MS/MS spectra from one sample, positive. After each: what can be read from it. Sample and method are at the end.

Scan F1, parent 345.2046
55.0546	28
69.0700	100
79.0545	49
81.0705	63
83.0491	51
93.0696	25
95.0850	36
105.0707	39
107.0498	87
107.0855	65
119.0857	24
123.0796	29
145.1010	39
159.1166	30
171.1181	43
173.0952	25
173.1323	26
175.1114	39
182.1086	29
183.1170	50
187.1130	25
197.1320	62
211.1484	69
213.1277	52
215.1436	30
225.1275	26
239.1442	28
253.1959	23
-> The ion is C21H29O4+. Retention 452 s.
Fragment ions: m/z 253.1959 C19H25+ (C2H4O4 lost); m/z 239.1442 C17H19O+ (C4H10O3 lost); m/z 225.1275 C16H17O+ (C5H12O3 lost); m/z 215.1436 C15H19O+ (C6H10O3 lost); m/z 213.1277 C15H17O+ (C6H12O3 lost); m/z 211.1484 C16H19+ (C5H10O4 lost); m/z 197.1320 C15H17+ (C6H12O4 lost); m/z 183.1170 C14H15+ (C7H14O4 lost); m/z 182.1086 C14H14+•; m/z 175.1114 C12H15O+ (C9H14O3 lost); m/z 173.1323 C13H17+ (C8H12O4 lost); m/z 159.1166 C12H15+ (C9H14O4 lost); m/z 145.1010 C11H13+; m/z 123.0796 C8H11O+; m/z 119.0857 C9H11+; m/z 107.0855 C8H11+; m/z 107.0498 C7H7O+; m/z 105.0707 C8H9+; m/z 95.0850 C7H11+; m/z 93.0696 C7H9+; m/z 83.0491 C5H7O+; m/z 81.0705 C6H9+; m/z 79.0545 C6H7+; m/z 69.0700 C5H9+; m/z 55.0546 C4H7+

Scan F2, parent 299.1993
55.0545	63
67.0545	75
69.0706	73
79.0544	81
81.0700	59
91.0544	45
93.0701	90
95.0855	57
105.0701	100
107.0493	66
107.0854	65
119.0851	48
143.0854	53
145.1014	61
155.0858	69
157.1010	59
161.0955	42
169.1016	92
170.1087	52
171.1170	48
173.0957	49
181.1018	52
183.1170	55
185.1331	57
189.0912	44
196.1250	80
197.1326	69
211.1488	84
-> The ion is C20H27O2+. Retention 448 s.
Fragment ions: m/z 211.1488 C16H19+ (C4H8O2 lost); m/z 197.1326 C15H17+ (C5H10O2 lost); m/z 196.1250 C15H16+•; m/z 189.0912 C12H13O2+ (C8H14 lost); m/z 185.1331 C14H17+ (C6H10O2 lost); m/z 183.1170 C14H15+ (C6H12O2 lost); m/z 181.1018 C14H13+ (C6H14O2 lost); m/z 173.0957 C12H13O+ (C8H14O lost); m/z 171.1170 C13H15+ (C7H12O2 lost); m/z 170.1087 C13H14+•; m/z 169.1016 C13H13+ (C7H14O2 lost); m/z 161.0955 C11H13O+ (C9H14O lost); m/z 157.1010 C12H13+ (C8H14O2 lost); m/z 155.0858 C12H11+ (C8H16O2 lost); m/z 145.1014 C11H13+ (C9H14O2 lost); m/z 143.0854 C11H11+ (C9H16O2 lost); m/z 119.0851 C9H11+ (C11H16O2 lost); m/z 107.0854 C8H11+ (C12H16O2 lost); m/z 107.0493 C7H7O+ (C13H20O lost); m/z 105.0701 C8H9+ (C12H18O2 lost); m/z 95.0855 C7H11+; m/z 93.0701 C7H9+; m/z 91.0544 C7H7+; m/z 81.0700 C6H9+; m/z 79.0544 C6H7+; m/z 69.0706 C5H9+; m/z 67.0545 C5H7+; m/z 55.0545 C4H7+

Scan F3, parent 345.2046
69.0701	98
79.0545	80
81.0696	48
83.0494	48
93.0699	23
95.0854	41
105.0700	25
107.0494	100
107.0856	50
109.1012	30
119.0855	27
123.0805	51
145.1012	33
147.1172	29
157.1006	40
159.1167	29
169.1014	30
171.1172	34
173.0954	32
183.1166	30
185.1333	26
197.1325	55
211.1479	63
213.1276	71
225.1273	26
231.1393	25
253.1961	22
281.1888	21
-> The ion is C21H29O4+. Retention 459 s.
Fragment ions: m/z 281.1888 C20H25O+ (CH2O2 + H2O lost); m/z 253.1961 C19H25+ (C2H4O4 lost); m/z 225.1273 C16H17O+ (C5H12O3 lost); m/z 213.1276 C15H17O+ (C6H12O3 lost); m/z 211.1479 C16H19+ (C5H10O4 lost); m/z 197.1325 C15H17+ (C6H12O4 lost); m/z 185.1333 C14H17+ (C7H12O4 lost); m/z 183.1166 C14H15+ (C7H14O4 lost); m/z 173.0954 C12H13O+ (C9H16O3 lost); m/z 171.1172 C13H15+ (C8H14O4 lost); m/z 169.1014 C13H13+ (C8H16O4 lost); m/z 159.1167 C12H15+ (C9H14O4 lost); m/z 157.1006 C12H13+ (C9H16O4 lost); m/z 147.1172 C11H15+ (C10H14O4 lost); m/z 145.1012 C11H13+; m/z 123.0805 C8H11O+; m/z 119.0855 C9H11+; m/z 109.1012 C8H13+; m/z 107.0856 C8H11+; m/z 107.0494 C7H7O+; m/z 105.0700 C8H9+; m/z 95.0854 C7H11+; m/z 93.0699 C7H9+; m/z 83.0494 C5H7O+; m/z 81.0696 C6H9+; m/z 79.0545 C6H7+; m/z 69.0701 C5H9+

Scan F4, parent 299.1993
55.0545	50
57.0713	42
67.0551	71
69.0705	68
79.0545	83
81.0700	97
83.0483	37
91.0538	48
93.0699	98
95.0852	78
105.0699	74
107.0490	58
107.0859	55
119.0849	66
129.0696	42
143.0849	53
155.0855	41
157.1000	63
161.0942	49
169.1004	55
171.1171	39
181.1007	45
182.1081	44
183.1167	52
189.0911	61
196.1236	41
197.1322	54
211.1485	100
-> The ion is C20H27O2+. Retention 454 s.
Fragment ions: m/z 211.1485 C16H19+ (C4H8O2 lost); m/z 197.1322 C15H17+ (C5H10O2 lost); m/z 189.0911 C12H13O2+ (C8H14 lost); m/z 183.1167 C14H15+ (C6H12O2 lost); m/z 182.1081 C14H14+•; m/z 181.1007 C14H13+ (C6H14O2 lost); m/z 171.1171 C13H15+ (C7H12O2 lost); m/z 169.1004 C13H13+ (C7H14O2 lost); m/z 155.0855 C12H11+ (C8H16O2 lost); m/z 143.0849 C11H11+ (C9H16O2 lost); m/z 129.0696 C10H9+ (C10H18O2 lost); m/z 119.0849 C9H11+ (C11H16O2 lost); m/z 107.0859 C8H11+ (C12H16O2 lost); m/z 107.0490 C7H7O+ (C13H20O lost); m/z 105.0699 C8H9+ (C12H18O2 lost); m/z 95.0852 C7H11+; m/z 93.0699 C7H9+; m/z 91.0538 C7H7+; m/z 83.0483 C5H7O+; m/z 81.0700 C6H9+; m/z 79.0545 C6H7+; m/z 69.0705 C5H9+; m/z 67.0551 C5H7+; m/z 55.0545 C4H7+

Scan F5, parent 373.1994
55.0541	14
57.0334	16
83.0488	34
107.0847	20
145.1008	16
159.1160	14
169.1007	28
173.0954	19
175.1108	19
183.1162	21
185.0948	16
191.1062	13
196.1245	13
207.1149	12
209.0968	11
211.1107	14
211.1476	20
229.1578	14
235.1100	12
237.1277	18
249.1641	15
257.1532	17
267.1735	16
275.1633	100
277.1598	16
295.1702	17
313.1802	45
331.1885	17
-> The ion is C22H29O5+. Retention 447 s.
Fragment ions: m/z 313.1802 C20H25O3+ (C2H4O2 lost); m/z 295.1702 C20H23O2+ (C2H6O3 lost); m/z 277.1598 C20H21O+ (C2H8O4 lost); m/z 275.1633 C17H23O3+ (C5H6O2 lost); m/z 267.1735 C19H23O+ (C3H6O4 lost); m/z 257.1532 C17H21O2+ (C5H8O3 lost); m/z 249.1641 C19H21+ (C3H8O5 lost); m/z 237.1277 C17H17O+ (C5H12O4 lost); m/z 229.1578 C16H21O+ (C6H8O4 lost); m/z 211.1476 C16H19+ (C6H10O5 lost); m/z 209.0968 C15H13O+ (C7H16O4 lost); m/z 196.1245 C15H16+•; m/z 191.1062 C12H15O2+ (C10H14O3 lost); m/z 183.1162 C14H15+ (C8H14O5 lost); m/z 175.1108 C12H15O+ (C10H14O4 lost); m/z 173.0954 C12H13O+; m/z 169.1007 C13H13+; m/z 159.1160 C12H15+; m/z 145.1008 C11H13+; m/z 107.0847 C8H11+; m/z 83.0488 C5H7O+; m/z 57.0334 C3H5O+; m/z 55.0541 C4H7+

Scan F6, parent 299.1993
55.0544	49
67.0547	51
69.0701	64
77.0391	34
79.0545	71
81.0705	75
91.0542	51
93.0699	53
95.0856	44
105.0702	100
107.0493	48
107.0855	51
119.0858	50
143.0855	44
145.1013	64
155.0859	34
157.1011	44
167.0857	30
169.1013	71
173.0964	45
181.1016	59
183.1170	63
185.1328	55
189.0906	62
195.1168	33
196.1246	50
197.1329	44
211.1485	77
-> The ion is C20H27O2+. Retention 449 s.
Fragment ions: m/z 211.1485 C16H19+ (C4H8O2 lost); m/z 197.1329 C15H17+ (C5H10O2 lost); m/z 196.1246 C15H16+•; m/z 195.1168 C15H15+ (C5H12O2 lost); m/z 189.0906 C12H13O2+ (C8H14 lost); m/z 185.1328 C14H17+ (C6H10O2 lost); m/z 183.1170 C14H15+ (C6H12O2 lost); m/z 181.1016 C14H13+ (C6H14O2 lost); m/z 173.0964 C12H13O+ (C8H14O lost); m/z 169.1013 C13H13+ (C7H14O2 lost); m/z 167.0857 C13H11+ (C7H16O2 lost); m/z 157.1011 C12H13+ (C8H14O2 lost); m/z 155.0859 C12H11+ (C8H16O2 lost); m/z 145.1013 C11H13+ (C9H14O2 lost); m/z 143.0855 C11H11+ (C9H16O2 lost); m/z 119.0858 C9H11+ (C11H16O2 lost); m/z 107.0855 C8H11+ (C12H16O2 lost); m/z 107.0493 C7H7O+ (C13H20O lost); m/z 105.0702 C8H9+ (C12H18O2 lost); m/z 95.0856 C7H11+; m/z 93.0699 C7H9+; m/z 91.0542 C7H7+; m/z 81.0705 C6H9+; m/z 79.0545 C6H7+; m/z 77.0391 C6H5+; m/z 69.0701 C5H9+; m/z 67.0547 C5H7+; m/z 55.0544 C4H7+

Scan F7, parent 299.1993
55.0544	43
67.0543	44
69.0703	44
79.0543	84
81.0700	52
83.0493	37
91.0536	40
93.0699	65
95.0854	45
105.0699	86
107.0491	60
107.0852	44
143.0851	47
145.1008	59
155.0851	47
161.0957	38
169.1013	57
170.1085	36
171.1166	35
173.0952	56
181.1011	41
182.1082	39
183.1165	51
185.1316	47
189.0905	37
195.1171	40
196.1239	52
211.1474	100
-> The ion is C20H27O2+. Retention 446 s.
Fragment ions: m/z 211.1474 C16H19+ (C4H8O2 lost); m/z 196.1239 C15H16+•; m/z 195.1171 C15H15+ (C5H12O2 lost); m/z 189.0905 C12H13O2+ (C8H14 lost); m/z 185.1316 C14H17+ (C6H10O2 lost); m/z 183.1165 C14H15+ (C6H12O2 lost); m/z 182.1082 C14H14+•; m/z 181.1011 C14H13+ (C6H14O2 lost); m/z 171.1166 C13H15+ (C7H12O2 lost); m/z 170.1085 C13H14+•; m/z 169.1013 C13H13+ (C7H14O2 lost); m/z 161.0957 C11H13O+ (C9H14O lost); m/z 155.0851 C12H11+ (C8H16O2 lost); m/z 145.1008 C11H13+ (C9H14O2 lost); m/z 143.0851 C11H11+ (C9H16O2 lost); m/z 107.0852 C8H11+ (C12H16O2 lost); m/z 107.0491 C7H7O+ (C13H20O lost); m/z 105.0699 C8H9+ (C12H18O2 lost); m/z 95.0854 C7H11+; m/z 93.0699 C7H9+; m/z 91.0536 C7H7+; m/z 83.0493 C5H7O+; m/z 81.0700 C6H9+; m/z 79.0543 C6H7+; m/z 69.0703 C5H9+; m/z 67.0543 C5H7+; m/z 55.0544 C4H7+

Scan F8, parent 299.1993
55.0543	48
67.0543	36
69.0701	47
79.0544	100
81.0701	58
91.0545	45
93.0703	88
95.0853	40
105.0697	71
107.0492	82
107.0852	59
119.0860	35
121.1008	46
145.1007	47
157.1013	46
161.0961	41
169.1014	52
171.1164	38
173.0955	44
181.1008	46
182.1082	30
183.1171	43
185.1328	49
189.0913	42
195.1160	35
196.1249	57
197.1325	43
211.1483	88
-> The ion is C20H27O2+. Retention 451 s.
Fragment ions: m/z 211.1483 C16H19+ (C4H8O2 lost); m/z 197.1325 C15H17+ (C5H10O2 lost); m/z 196.1249 C15H16+•; m/z 195.1160 C15H15+ (C5H12O2 lost); m/z 189.0913 C12H13O2+ (C8H14 lost); m/z 185.1328 C14H17+ (C6H10O2 lost); m/z 183.1171 C14H15+ (C6H12O2 lost); m/z 182.1082 C14H14+•; m/z 181.1008 C14H13+ (C6H14O2 lost); m/z 173.0955 C12H13O+ (C8H14O lost); m/z 171.1164 C13H15+ (C7H12O2 lost); m/z 169.1014 C13H13+ (C7H14O2 lost); m/z 161.0961 C11H13O+ (C9H14O lost); m/z 157.1013 C12H13+ (C8H14O2 lost); m/z 145.1007 C11H13+ (C9H14O2 lost); m/z 121.1008 C9H13+ (C11H14O2 lost); m/z 119.0860 C9H11+ (C11H16O2 lost); m/z 107.0852 C8H11+ (C12H16O2 lost); m/z 107.0492 C7H7O+ (C13H20O lost); m/z 105.0697 C8H9+ (C12H18O2 lost); m/z 95.0853 C7H11+; m/z 93.0703 C7H9+; m/z 91.0545 C7H7+; m/z 81.0701 C6H9+; m/z 79.0544 C6H7+; m/z 69.0701 C5H9+; m/z 67.0543 C5H7+; m/z 55.0543 C4H7+

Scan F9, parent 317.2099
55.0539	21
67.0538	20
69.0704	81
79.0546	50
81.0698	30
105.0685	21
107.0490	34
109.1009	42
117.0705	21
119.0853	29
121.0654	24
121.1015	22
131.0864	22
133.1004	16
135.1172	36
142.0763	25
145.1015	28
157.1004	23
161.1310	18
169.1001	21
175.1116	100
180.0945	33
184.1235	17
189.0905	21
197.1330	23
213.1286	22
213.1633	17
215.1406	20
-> Ion C20H29O3+, likely [M+H]+ of C20H28O3; structure open. Retention 457 s.
Fragment ions: m/z 213.1633 C16H21+ (C4H8O3 lost); m/z 197.1330 C15H17+ (C5H12O3 lost); m/z 189.0905 C12H13O2+ (C8H16O lost); m/z 175.1116 C12H15O+ (C8H14O2 lost); m/z 157.1004 C12H13+ (C8H16O3 lost); m/z 145.1015 C11H13+ (C9H16O3 lost); m/z 135.1172 C10H15+ (C10H14O3 lost); m/z 133.1004 C10H13+ (C10H16O3 lost); m/z 131.0864 C10H11+ (C10H18O3 lost); m/z 121.1015 C9H13+ (C11H16O3 lost); m/z 121.0654 C8H9O+ (C12H20O2 lost); m/z 119.0853 C9H11+ (C11H18O3 lost); m/z 117.0705 C9H9+; m/z 109.1009 C8H13+; m/z 107.0490 C7H7O+; m/z 81.0698 C6H9+; m/z 79.0546 C6H7+; m/z 69.0704 C5H9+; m/z 67.0538 C5H7+; m/z 55.0539 C4H7+
Possible structures for C20H28O3 [M+H]+ (probability): C=CC1(C)CC2CCC3C(C)(C(=O)O)CCCC3(C)C2=CC1=O: 27%; Pisiferic acid, CC(C)c1cc2c(cc1O)C1(C(=O)O)CCCC(C)(C)C1CC2: 17%; hydroxyretinoate, CC(C=CC1=C(C)C(O)CCC1(C)C)=CC=CC(C)=CC(=O)O: 6%; CC(C)(O)c1ccc2c(c1)CCC1C(C)(C(=O)O)CCCC21C: 5%; other: 45%

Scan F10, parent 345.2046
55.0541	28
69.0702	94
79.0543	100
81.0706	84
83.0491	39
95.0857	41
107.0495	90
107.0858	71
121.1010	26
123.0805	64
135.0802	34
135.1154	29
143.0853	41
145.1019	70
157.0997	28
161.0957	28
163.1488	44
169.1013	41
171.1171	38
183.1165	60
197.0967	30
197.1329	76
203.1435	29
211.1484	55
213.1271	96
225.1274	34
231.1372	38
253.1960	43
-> The ion is C21H29O4+. Retention 454 s.
Fragment ions: m/z 253.1960 C19H25+ (C2H4O4 lost); m/z 231.1372 C15H19O2+ (C6H10O2 lost); m/z 225.1274 C16H17O+ (C5H12O3 lost); m/z 213.1271 C15H17O+ (C6H12O3 lost); m/z 211.1484 C16H19+ (C5H10O4 lost); m/z 203.1435 C14H19O+ (C7H10O3 lost); m/z 197.1329 C15H17+ (C6H12O4 lost); m/z 197.0967 C14H13O+ (C7H16O3 lost); m/z 183.1165 C14H15+ (C7H14O4 lost); m/z 171.1171 C13H15+ (C8H14O4 lost); m/z 169.1013 C13H13+ (C8H16O4 lost); m/z 163.1488 C12H19+ (C9H10O4 lost); m/z 161.0957 C11H13O+ (C10H16O3 lost); m/z 145.1019 C11H13+; m/z 143.0853 C11H11+; m/z 135.0802 C9H11O+; m/z 123.0805 C8H11O+; m/z 121.1010 C9H13+; m/z 107.0858 C8H11+; m/z 107.0495 C7H7O+; m/z 95.0857 C7H11+; m/z 83.0491 C5H7O+; m/z 81.0706 C6H9+; m/z 79.0543 C6H7+; m/z 69.0702 C5H9+; m/z 55.0541 C4H7+

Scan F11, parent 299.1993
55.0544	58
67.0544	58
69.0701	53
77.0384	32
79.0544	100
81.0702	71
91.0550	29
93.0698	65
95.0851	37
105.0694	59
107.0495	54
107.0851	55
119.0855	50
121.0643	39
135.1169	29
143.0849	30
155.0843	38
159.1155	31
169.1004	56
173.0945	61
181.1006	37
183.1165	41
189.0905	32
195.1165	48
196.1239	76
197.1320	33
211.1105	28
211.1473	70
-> The ion is C20H27O2+. Retention 460 s.
Fragment ions: m/z 211.1473 C16H19+ (C4H8O2 lost); m/z 197.1320 C15H17+ (C5H10O2 lost); m/z 196.1239 C15H16+•; m/z 195.1165 C15H15+ (C5H12O2 lost); m/z 189.0905 C12H13O2+ (C8H14 lost); m/z 183.1165 C14H15+ (C6H12O2 lost); m/z 181.1006 C14H13+ (C6H14O2 lost); m/z 169.1004 C13H13+ (C7H14O2 lost); m/z 143.0849 C11H11+ (C9H16O2 lost); m/z 135.1169 C10H15+ (C10H12O2 lost); m/z 121.0643 C8H9O+ (C12H18O lost); m/z 119.0855 C9H11+ (C11H16O2 lost); m/z 107.0851 C8H11+ (C12H16O2 lost); m/z 107.0495 C7H7O+ (C13H20O lost); m/z 105.0694 C8H9+ (C12H18O2 lost); m/z 95.0851 C7H11+; m/z 93.0698 C7H9+; m/z 91.0550 C7H7+; m/z 81.0702 C6H9+; m/z 79.0544 C6H7+; m/z 77.0384 C6H5+; m/z 69.0701 C5H9+; m/z 67.0544 C5H7+; m/z 55.0544 C4H7+

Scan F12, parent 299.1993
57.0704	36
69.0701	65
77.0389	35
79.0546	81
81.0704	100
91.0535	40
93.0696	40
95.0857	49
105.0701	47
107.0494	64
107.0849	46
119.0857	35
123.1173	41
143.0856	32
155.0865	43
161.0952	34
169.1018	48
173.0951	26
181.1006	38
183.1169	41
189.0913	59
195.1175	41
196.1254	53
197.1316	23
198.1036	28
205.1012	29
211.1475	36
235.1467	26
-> The ion is C20H27O2+. Retention 459 s.
Fragment ions: m/z 211.1475 C16H19+ (C4H8O2 lost); m/z 198.1036 C14H14O+•; m/z 196.1254 C15H16+•; m/z 195.1175 C15H15+ (C5H12O2 lost); m/z 189.0913 C12H13O2+ (C8H14 lost); m/z 183.1169 C14H15+ (C6H12O2 lost); m/z 181.1006 C14H13+ (C6H14O2 lost); m/z 169.1018 C13H13+ (C7H14O2 lost); m/z 161.0952 C11H13O+ (C9H14O lost); m/z 155.0865 C12H11+ (C8H16O2 lost); m/z 143.0856 C11H11+ (C9H16O2 lost); m/z 123.1173 C9H15+ (C11H12O2 lost); m/z 119.0857 C9H11+ (C11H16O2 lost); m/z 107.0849 C8H11+ (C12H16O2 lost); m/z 107.0494 C7H7O+ (C13H20O lost); m/z 105.0701 C8H9+ (C12H18O2 lost); m/z 95.0857 C7H11+; m/z 93.0696 C7H9+; m/z 91.0535 C7H7+; m/z 81.0704 C6H9+; m/z 79.0546 C6H7+; m/z 77.0389 C6H5+; m/z 69.0701 C5H9+; m/z 57.0704 C4H9+

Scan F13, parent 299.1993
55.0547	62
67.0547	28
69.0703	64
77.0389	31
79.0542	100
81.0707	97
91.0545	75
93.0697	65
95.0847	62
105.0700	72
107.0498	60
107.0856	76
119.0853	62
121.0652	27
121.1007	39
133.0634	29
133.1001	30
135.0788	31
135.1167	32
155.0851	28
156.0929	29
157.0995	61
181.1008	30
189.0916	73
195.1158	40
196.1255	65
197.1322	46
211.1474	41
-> The ion is C20H27O2+. Retention 455 s.
Fragment ions: m/z 211.1474 C16H19+ (C4H8O2 lost); m/z 197.1322 C15H17+ (C5H10O2 lost); m/z 196.1255 C15H16+•; m/z 189.0916 C12H13O2+ (C8H14 lost); m/z 181.1008 C14H13+ (C6H14O2 lost); m/z 156.0929 C12H12+•; m/z 155.0851 C12H11+ (C8H16O2 lost); m/z 135.1167 C10H15+ (C10H12O2 lost); m/z 121.1007 C9H13+ (C11H14O2 lost); m/z 121.0652 C8H9O+ (C12H18O lost); m/z 119.0853 C9H11+ (C11H16O2 lost); m/z 107.0856 C8H11+ (C12H16O2 lost); m/z 107.0498 C7H7O+ (C13H20O lost); m/z 105.0700 C8H9+ (C12H18O2 lost); m/z 95.0847 C7H11+; m/z 93.0697 C7H9+; m/z 91.0545 C7H7+; m/z 81.0707 C6H9+; m/z 79.0542 C6H7+; m/z 77.0389 C6H5+; m/z 69.0703 C5H9+; m/z 67.0547 C5H7+; m/z 55.0547 C4H7+

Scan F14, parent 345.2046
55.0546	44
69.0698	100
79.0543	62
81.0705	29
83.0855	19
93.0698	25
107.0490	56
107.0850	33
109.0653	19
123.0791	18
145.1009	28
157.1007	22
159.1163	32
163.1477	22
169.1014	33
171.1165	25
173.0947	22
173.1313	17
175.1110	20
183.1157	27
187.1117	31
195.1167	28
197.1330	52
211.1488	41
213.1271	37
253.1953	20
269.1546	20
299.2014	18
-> The ion is C21H29O4+. Retention 451 s.
Fragment ions: m/z 299.2014 C20H27O2+ (CH2O2 lost); m/z 269.1546 C18H21O2+ (C3H8O2 lost); m/z 253.1953 C19H25+ (C2H4O4 lost); m/z 213.1271 C15H17O+ (C6H12O3 lost); m/z 211.1488 C16H19+ (C5H10O4 lost); m/z 197.1330 C15H17+ (C6H12O4 lost); m/z 195.1167 C15H15+ (C6H14O4 lost); m/z 187.1117 C13H15O+ (C8H14O3 lost); m/z 175.1110 C12H15O+ (C9H14O3 lost); m/z 171.1165 C13H15+ (C8H14O4 lost); m/z 169.1014 C13H13+ (C8H16O4 lost); m/z 163.1477 C12H19+ (C9H10O4 lost); m/z 159.1163 C12H15+ (C9H14O4 lost); m/z 157.1007 C12H13+ (C9H16O4 lost); m/z 145.1009 C11H13+; m/z 109.0653 C7H9O+; m/z 107.0850 C8H11+; m/z 107.0490 C7H7O+; m/z 93.0698 C7H9+; m/z 83.0855 C6H11+; m/z 81.0705 C6H9+; m/z 79.0543 C6H7+; m/z 69.0698 C5H9+; m/z 55.0546 C4H7+

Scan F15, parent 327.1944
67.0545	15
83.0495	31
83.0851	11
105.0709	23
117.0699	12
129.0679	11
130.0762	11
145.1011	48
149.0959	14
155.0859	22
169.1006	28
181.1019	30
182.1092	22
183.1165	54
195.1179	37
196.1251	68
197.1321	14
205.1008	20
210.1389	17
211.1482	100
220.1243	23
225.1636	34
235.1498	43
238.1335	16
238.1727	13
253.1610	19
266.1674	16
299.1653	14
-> The ion is C21H27O3+. Another ion of the same compound would help confirm this. Retention 459 s.
Fragment ions: m/z 299.1653 C19H23O3+ (C2H4 lost); m/z 266.1674 C19H22O+•; m/z 238.1727 C18H22+•; m/z 225.1636 C17H21+ (C4H6O3 lost); m/z 220.1243 C17H16+•; m/z 211.1482 C16H19+ (C5H8O3 lost); m/z 197.1321 C15H17+ (C6H10O3 lost); m/z 196.1251 C15H16+•; m/z 195.1179 C15H15+ (C6H12O3 lost); m/z 183.1165 C14H15+ (C7H12O3 lost); m/z 182.1092 C14H14+•; m/z 181.1019 C14H13+ (C7H14O3 lost); m/z 169.1006 C13H13+ (C8H14O3 lost); m/z 155.0859 C12H11+ (C9H16O3 lost); m/z 149.0959 C10H13O+ (C11H14O2 lost); m/z 145.1011 C11H13+ (C10H14O3 lost); m/z 117.0699 C9H9+; m/z 105.0709 C8H9+; m/z 83.0851 C6H11+; m/z 83.0495 C5H7O+; m/z 67.0545 C5H7+

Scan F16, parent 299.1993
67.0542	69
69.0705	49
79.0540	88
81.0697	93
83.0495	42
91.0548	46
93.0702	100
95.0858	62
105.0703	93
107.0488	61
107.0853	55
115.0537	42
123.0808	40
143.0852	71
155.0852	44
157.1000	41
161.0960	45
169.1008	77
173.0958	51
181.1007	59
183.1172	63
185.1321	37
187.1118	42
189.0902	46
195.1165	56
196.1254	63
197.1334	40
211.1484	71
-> The ion is C20H27O2+. Retention 453 s.
Fragment ions: m/z 211.1484 C16H19+ (C4H8O2 lost); m/z 197.1334 C15H17+ (C5H10O2 lost); m/z 196.1254 C15H16+•; m/z 195.1165 C15H15+ (C5H12O2 lost); m/z 189.0902 C12H13O2+ (C8H14 lost); m/z 187.1118 C13H15O+ (C7H12O lost); m/z 185.1321 C14H17+ (C6H10O2 lost); m/z 183.1172 C14H15+ (C6H12O2 lost); m/z 181.1007 C14H13+ (C6H14O2 lost); m/z 173.0958 C12H13O+ (C8H14O lost); m/z 169.1008 C13H13+ (C7H14O2 lost); m/z 161.0960 C11H13O+ (C9H14O lost); m/z 155.0852 C12H11+ (C8H16O2 lost); m/z 143.0852 C11H11+ (C9H16O2 lost); m/z 123.0808 C8H11O+ (C12H16O lost); m/z 115.0537 C9H7+ (C11H20O2 lost); m/z 107.0853 C8H11+ (C12H16O2 lost); m/z 107.0488 C7H7O+ (C13H20O lost); m/z 105.0703 C8H9+ (C12H18O2 lost); m/z 95.0858 C7H11+; m/z 93.0702 C7H9+; m/z 91.0548 C7H7+; m/z 83.0495 C5H7O+; m/z 81.0697 C6H9+; m/z 79.0540 C6H7+; m/z 69.0705 C5H9+; m/z 67.0542 C5H7+

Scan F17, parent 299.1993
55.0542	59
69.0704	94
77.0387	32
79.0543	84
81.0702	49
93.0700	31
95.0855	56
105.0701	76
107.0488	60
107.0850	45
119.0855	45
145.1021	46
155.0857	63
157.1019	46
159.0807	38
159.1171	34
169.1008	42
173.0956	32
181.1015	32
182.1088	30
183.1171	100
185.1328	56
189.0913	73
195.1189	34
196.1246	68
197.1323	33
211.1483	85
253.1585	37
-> The ion is C20H27O2+. Retention 452 s.
Fragment ions: m/z 253.1585 C18H21O+ (C2H6O lost); m/z 211.1483 C16H19+ (C4H8O2 lost); m/z 197.1323 C15H17+ (C5H10O2 lost); m/z 196.1246 C15H16+•; m/z 189.0913 C12H13O2+ (C8H14 lost); m/z 185.1328 C14H17+ (C6H10O2 lost); m/z 183.1171 C14H15+ (C6H12O2 lost); m/z 182.1088 C14H14+•; m/z 181.1015 C14H13+ (C6H14O2 lost); m/z 173.0956 C12H13O+ (C8H14O lost); m/z 169.1008 C13H13+ (C7H14O2 lost); m/z 159.1171 C12H15+ (C8H12O2 lost); m/z 159.0807 C11H11O+ (C9H16O lost); m/z 157.1019 C12H13+ (C8H14O2 lost); m/z 155.0857 C12H11+ (C8H16O2 lost); m/z 145.1021 C11H13+ (C9H14O2 lost); m/z 119.0855 C9H11+ (C11H16O2 lost); m/z 107.0850 C8H11+ (C12H16O2 lost); m/z 107.0488 C7H7O+ (C13H20O lost); m/z 105.0701 C8H9+ (C12H18O2 lost); m/z 95.0855 C7H11+; m/z 93.0700 C7H9+; m/z 81.0702 C6H9+; m/z 79.0543 C6H7+; m/z 77.0387 C6H5+; m/z 69.0704 C5H9+; m/z 55.0542 C4H7+

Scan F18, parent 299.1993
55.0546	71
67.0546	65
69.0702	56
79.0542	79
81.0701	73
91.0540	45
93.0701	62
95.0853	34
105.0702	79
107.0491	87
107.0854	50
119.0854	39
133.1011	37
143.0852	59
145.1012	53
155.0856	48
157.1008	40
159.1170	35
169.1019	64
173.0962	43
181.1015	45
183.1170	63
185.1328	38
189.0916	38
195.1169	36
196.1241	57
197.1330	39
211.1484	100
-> The ion is C20H27O2+. Retention 450 s.
Fragment ions: m/z 211.1484 C16H19+ (C4H8O2 lost); m/z 197.1330 C15H17+ (C5H10O2 lost); m/z 196.1241 C15H16+•; m/z 195.1169 C15H15+ (C5H12O2 lost); m/z 189.0916 C12H13O2+ (C8H14 lost); m/z 185.1328 C14H17+ (C6H10O2 lost); m/z 183.1170 C14H15+ (C6H12O2 lost); m/z 181.1015 C14H13+ (C6H14O2 lost); m/z 173.0962 C12H13O+ (C8H14O lost); m/z 169.1019 C13H13+ (C7H14O2 lost); m/z 159.1170 C12H15+ (C8H12O2 lost); m/z 157.1008 C12H13+ (C8H14O2 lost); m/z 155.0856 C12H11+ (C8H16O2 lost); m/z 145.1012 C11H13+ (C9H14O2 lost); m/z 143.0852 C11H11+ (C9H16O2 lost); m/z 133.1011 C10H13+ (C10H14O2 lost); m/z 119.0854 C9H11+ (C11H16O2 lost); m/z 107.0854 C8H11+ (C12H16O2 lost); m/z 107.0491 C7H7O+ (C13H20O lost); m/z 105.0702 C8H9+ (C12H18O2 lost); m/z 95.0853 C7H11+; m/z 93.0701 C7H9+; m/z 91.0540 C7H7+; m/z 81.0701 C6H9+; m/z 79.0542 C6H7+; m/z 69.0702 C5H9+; m/z 67.0546 C5H7+; m/z 55.0546 C4H7+

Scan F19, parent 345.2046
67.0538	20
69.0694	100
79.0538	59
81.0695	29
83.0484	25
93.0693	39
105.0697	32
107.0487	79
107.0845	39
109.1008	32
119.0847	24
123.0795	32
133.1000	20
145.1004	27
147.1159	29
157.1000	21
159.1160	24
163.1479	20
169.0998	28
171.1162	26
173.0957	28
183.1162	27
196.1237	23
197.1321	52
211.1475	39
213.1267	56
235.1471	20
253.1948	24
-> Ion C21H29O4+, likely [M+H]+ of C21H28O4; structure open. Retention 458 s.
Fragment ions: m/z 253.1948 C19H25+ (C2H4O4 lost); m/z 213.1267 C15H17O+ (C6H12O3 lost); m/z 211.1475 C16H19+ (C5H10O4 lost); m/z 197.1321 C15H17+ (C6H12O4 lost); m/z 183.1162 C14H15+ (C7H14O4 lost); m/z 173.0957 C12H13O+ (C9H16O3 lost); m/z 171.1162 C13H15+ (C8H14O4 lost); m/z 163.1479 C12H19+ (C9H10O4 lost); m/z 159.1160 C12H15+ (C9H14O4 lost); m/z 147.1159 C11H15+ (C10H14O4 lost); m/z 145.1004 C11H13+; m/z 123.0795 C8H11O+; m/z 119.0847 C9H11+; m/z 109.1008 C8H13+; m/z 107.0487 C7H7O+; m/z 105.0697 C8H9+; m/z 93.0693 C7H9+; m/z 83.0484 C5H7O+; m/z 81.0695 C6H9+; m/z 79.0538 C6H7+; m/z 69.0694 C5H9+; m/z 67.0538 C5H7+

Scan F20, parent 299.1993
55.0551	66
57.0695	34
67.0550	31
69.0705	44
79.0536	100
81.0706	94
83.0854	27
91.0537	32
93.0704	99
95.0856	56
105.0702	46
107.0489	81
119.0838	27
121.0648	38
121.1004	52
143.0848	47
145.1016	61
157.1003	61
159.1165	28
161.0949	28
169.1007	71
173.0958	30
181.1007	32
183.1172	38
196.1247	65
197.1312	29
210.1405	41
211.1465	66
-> The ion is C20H27O2+. Retention 457 s.
Fragment ions: m/z 210.1405 C16H18+•; m/z 196.1247 C15H16+•; m/z 183.1172 C14H15+ (C6H12O2 lost); m/z 181.1007 C14H13+ (C6H14O2 lost); m/z 173.0958 C12H13O+ (C8H14O lost); m/z 169.1007 C13H13+ (C7H14O2 lost); m/z 159.1165 C12H15+ (C8H12O2 lost); m/z 145.1016 C11H13+ (C9H14O2 lost); m/z 143.0848 C11H11+ (C9H16O2 lost); m/z 121.1004 C9H13+ (C11H14O2 lost); m/z 121.0648 C8H9O+ (C12H18O lost); m/z 107.0489 C7H7O+ (C13H20O lost); m/z 105.0702 C8H9+ (C12H18O2 lost); m/z 95.0856 C7H11+; m/z 93.0704 C7H9+; m/z 91.0537 C7H7+; m/z 83.0854 C6H11+; m/z 81.0706 C6H9+; m/z 79.0536 C6H7+; m/z 69.0705 C5H9+; m/z 67.0550 C5H7+; m/z 57.0695 C4H9+; m/z 55.0551 C4H7+

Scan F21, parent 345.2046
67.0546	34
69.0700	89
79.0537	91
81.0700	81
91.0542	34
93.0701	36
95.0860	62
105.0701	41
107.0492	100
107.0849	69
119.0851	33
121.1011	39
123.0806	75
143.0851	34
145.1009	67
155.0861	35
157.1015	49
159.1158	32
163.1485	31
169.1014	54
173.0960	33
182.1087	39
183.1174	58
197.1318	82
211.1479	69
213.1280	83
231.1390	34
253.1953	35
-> The ion is C21H29O4+. Retention 457 s.
Fragment ions: m/z 253.1953 C19H25+ (C2H4O4 lost); m/z 231.1390 C15H19O2+ (C6H10O2 lost); m/z 213.1280 C15H17O+ (C6H12O3 lost); m/z 211.1479 C16H19+ (C5H10O4 lost); m/z 197.1318 C15H17+ (C6H12O4 lost); m/z 183.1174 C14H15+ (C7H14O4 lost); m/z 182.1087 C14H14+•; m/z 173.0960 C12H13O+ (C9H16O3 lost); m/z 169.1014 C13H13+ (C8H16O4 lost); m/z 163.1485 C12H19+ (C9H10O4 lost); m/z 157.1015 C12H13+ (C9H16O4 lost); m/z 155.0861 C12H11+ (C9H18O4 lost); m/z 145.1009 C11H13+; m/z 143.0851 C11H11+; m/z 123.0806 C8H11O+; m/z 121.1011 C9H13+; m/z 119.0851 C9H11+; m/z 107.0849 C8H11+; m/z 107.0492 C7H7O+; m/z 105.0701 C8H9+; m/z 95.0860 C7H11+; m/z 93.0701 C7H9+; m/z 91.0542 C7H7+; m/z 81.0700 C6H9+; m/z 79.0537 C6H7+; m/z 69.0700 C5H9+; m/z 67.0546 C5H7+

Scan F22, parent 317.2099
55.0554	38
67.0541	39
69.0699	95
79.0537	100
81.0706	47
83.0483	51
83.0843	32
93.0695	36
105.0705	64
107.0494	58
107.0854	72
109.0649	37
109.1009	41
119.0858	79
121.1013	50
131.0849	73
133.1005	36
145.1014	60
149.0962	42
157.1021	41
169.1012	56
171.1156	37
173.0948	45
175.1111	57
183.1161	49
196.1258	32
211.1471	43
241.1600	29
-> Ion C20H29O3+, likely [M+H]+ of C20H28O3; structure open. Retention 455 s.
Fragment ions: m/z 183.1161 C14H15+ (C6H14O3 lost); m/z 175.1111 C12H15O+ (C8H14O2 lost); m/z 169.1012 C13H13+ (C7H16O3 lost); m/z 157.1021 C12H13+ (C8H16O3 lost); m/z 149.0962 C10H13O+ (C10H16O2 lost); m/z 145.1014 C11H13+ (C9H16O3 lost); m/z 133.1005 C10H13+ (C10H16O3 lost); m/z 131.0849 C10H11+ (C10H18O3 lost); m/z 121.1013 C9H13+ (C11H16O3 lost); m/z 119.0858 C9H11+ (C11H18O3 lost); m/z 109.1009 C8H13+; m/z 109.0649 C7H9O+; m/z 107.0854 C8H11+; m/z 107.0494 C7H7O+; m/z 105.0705 C8H9+; m/z 93.0695 C7H9+; m/z 83.0483 C5H7O+; m/z 81.0706 C6H9+; m/z 79.0537 C6H7+; m/z 69.0699 C5H9+; m/z 67.0541 C5H7+
Possible structures for C20H28O3 [M+H]+ (probability): hydroxyretinoate, CC(C=CC1=C(C)C(O)CCC1(C)C)=CC=CC(C)=CC(=O)O: 16%; C=CC1(C)CC2CCC3C(C)(C(=O)O)CCCC3(C)C2=CC1=O: 7%; C=CC1(C)CC2=CCC3C(C)(C)C(O)C(=O)CC3(C)C2CC1=O: 4%; other: 73%

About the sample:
Species: Sandwithia guyanensis
MS platform: 6520 Quadrupole Time-of-Flight LC/MS
Preparation in this study: Bark extract fractionated chromatographically; fractions analysed by LC-MS/MS in positive mode on an Agilent 6520 QTOF.
Fraction: F14
Material: bark
Data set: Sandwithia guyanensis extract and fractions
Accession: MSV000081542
